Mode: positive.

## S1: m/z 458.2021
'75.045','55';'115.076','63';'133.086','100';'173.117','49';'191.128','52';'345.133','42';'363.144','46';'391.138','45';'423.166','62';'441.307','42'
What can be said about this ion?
C21H32NO10+; most likely C21H28O10 as [M+NH4]+. No structure assigned. Confidence 0.98. tR 389 s.
Peak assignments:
- 75.045 C3H7O2+
- 115.076 C6H11O2+
- 133.086 C6H13O3+
- 173.117 C9H17O3+
- 191.128 C9H19O4+
- 345.133 C19H21O6+
- 363.144 C19H23O7+
- 391.138 C20H23O8+
- 423.166 C21H27O9+

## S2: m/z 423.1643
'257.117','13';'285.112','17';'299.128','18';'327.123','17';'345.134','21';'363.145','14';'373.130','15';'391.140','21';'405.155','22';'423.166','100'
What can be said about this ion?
Composition C21H27O9+; not identified further. Confidence 1.00. tR 390 s.
Peak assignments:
- 285.112 C17H17O4+
- 299.128 C18H19O4+
- 327.123 C19H19O5+
- 345.134 C19H21O6+
- 363.145 C19H23O7+
- 373.130 C20H21O7+
- 391.140 C20H23O8+
- 405.155 C21H25O8+
- 423.166 precursor

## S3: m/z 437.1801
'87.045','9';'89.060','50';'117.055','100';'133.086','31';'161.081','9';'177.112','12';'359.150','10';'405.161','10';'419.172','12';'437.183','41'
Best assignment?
C22H29O9+; most likely C22H28O9 as [M+H]+. No structure assigned. Confidence 0.81. tR 392 s.
Peak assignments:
- 87.045 C4H7O2+
- 89.060 C4H9O2+
- 117.055 C5H9O3+
- 133.086 C6H13O3+
- 161.081 C7H13O4+
- 177.112 C8H17O4+
- 359.150 C20H23O6+
- 419.172 C22H27O8+
- 437.183 precursor

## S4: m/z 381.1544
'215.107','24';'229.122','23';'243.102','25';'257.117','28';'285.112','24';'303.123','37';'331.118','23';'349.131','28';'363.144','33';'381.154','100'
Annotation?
C19H25O8+; most likely C19H24O8 as [M+H]+. No structure assigned. Confidence 0.92. tR 392 s.
Peak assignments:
- 215.107 C14H15O2+
- 229.122 C15H17O2+
- 243.102 C15H15O3+
- 257.117 C16H17O3+
- 285.112 C17H17O4+
- 303.123 C17H19O5+
- 331.118 C18H19O6+
- 363.144 C19H23O7+
- 381.154 precursor

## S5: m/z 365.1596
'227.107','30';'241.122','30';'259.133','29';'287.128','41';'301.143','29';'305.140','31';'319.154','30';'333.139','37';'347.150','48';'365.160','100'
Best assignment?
Composition C19H25O7+; not identified further. Confidence 1.00. tR 393 s.
Peak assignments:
- 227.107 C15H15O2+
- 241.122 C16H17O2+
- 259.133 C16H19O3+
- 287.128 C17H19O4+
- 301.143 C18H21O4+
- 305.140 C17H21O5+
- 319.154 C18H23O5+
- 347.150 C19H23O6+
- 365.160 precursor

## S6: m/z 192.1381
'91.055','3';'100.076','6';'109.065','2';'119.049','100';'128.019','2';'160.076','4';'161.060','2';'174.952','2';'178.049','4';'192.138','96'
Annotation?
Composition C12H18NO+; not identified further. Confidence 1.00. tR 393 s.
Peak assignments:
- 100.076 C5H10NO+
- 119.049 C8H7O+
- 192.138 precursor

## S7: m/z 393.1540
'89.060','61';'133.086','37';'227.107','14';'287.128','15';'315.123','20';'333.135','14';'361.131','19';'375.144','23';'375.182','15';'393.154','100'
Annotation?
Composition C20H25O8+; not identified further. Confidence 0.99. tR 395 s.
Peak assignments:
- 89.060 C4H9O2+
- 133.086 C6H13O3+
- 227.107 C15H15O2+
- 287.128 C17H19O4+
- 315.123 C18H19O5+
- 333.135 C18H21O6+
- 375.144 C20H23O7+
- 393.154 precursor

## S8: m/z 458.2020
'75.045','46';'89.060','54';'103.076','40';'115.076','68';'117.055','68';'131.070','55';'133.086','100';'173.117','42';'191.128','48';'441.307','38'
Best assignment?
C21H32NO10+; most likely C21H28O10 as [M+NH4]+. No structure assigned. Confidence 0.98. tR 396 s.
Peak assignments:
- 75.045 C3H7O2+
- 89.060 C4H9O2+
- 103.076 C5H11O2+
- 115.076 C6H11O2+
- 117.055 C5H9O3+
- 131.070 C6H11O3+
- 133.086 C6H13O3+
- 173.117 C9H17O3+
- 191.128 C9H19O4+

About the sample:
Source given for the study: Microbiota
Mass spectrometer: Q Exactive
Sample: material: coral reef dissolved organic matter; method: Q Exactive
Title: 190325 TX CU18 MCSMAC MeOH H20 FA
Repository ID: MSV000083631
